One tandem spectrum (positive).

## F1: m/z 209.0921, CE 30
55.054 [14.3] "C4H7+"
59.049 [6.4] "C3H7O+"
69.034 [5.2] "C4H5O+"
69.070 [4.9] "C5H9+"
70.065 [62.8] "C4H8N+"
83.049 [6.3] "C5H7O+"
84.045 [14.7] "C4H6NO+"
84.081 [21.0] "C5H10N+"
86.097 [6.0]
87.044 [10.2] "C4H7O2+"
96.045 [5.0] "C5H6NO+"
98.060 [3.9] "C5H8NO+"
101.060 [36.3] "C5H9O2+"
108.045 [5.3] "C6H6NO+"
109.076 [85.1] "C6H9N2+"
110.060 [5.5] "C6H8NO+ (C4H5NO2 lost)"
110.072 [8.3]
114.092 [15.9]
121.065 [5.7] "C8H9O+ (C2H4N2O2 lost)"
123.092 [4.3] "C7H11N2+ (C3H2O3 lost)"
124.040 [6.4] "C6H6NO2+ (C4H7NO lost)"
126.055 [5.4] "C6H8NO2+ (C4H5NO lost)"
135.081 [5.2] "C9H11O+ (CH2N2O2 lost)"
137.046 [10.5]
137.108 [33.0] "C8H13N2+ (C2O3 lost)"
163.077 [8.3]
163.087 [8.7] "C9H11N2O+ (CH2O2 lost)"
164.119 [5.0]
181.098 [28.3] "C9H13N2O2+ (CO lost)"
181.134 [6.0]
191.071 [4.6]
191.082 [18.2] "C10H11N2O2+ (H2O lost)"
191.119 [13.0]
192.066 [3.9] "C10H10NO3+ (NH3 lost)"
192.103 [4.2]
209.093 [100.0] "precursor"
Call: Ion formula C10H13N2O3+; adduct and structure open.

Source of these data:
MS platform: Thermo Orbitrap Exploris 480
Study design: Fecal samples from ME/CFS patients and healthy controls were analysed with a fast targeted LC-MS method for bacterial indole derivatives of tryptophan degradation. The study asks whether indole diversity can separate patients from controls.
Clinical group: healthy control
Material: feces
Extract: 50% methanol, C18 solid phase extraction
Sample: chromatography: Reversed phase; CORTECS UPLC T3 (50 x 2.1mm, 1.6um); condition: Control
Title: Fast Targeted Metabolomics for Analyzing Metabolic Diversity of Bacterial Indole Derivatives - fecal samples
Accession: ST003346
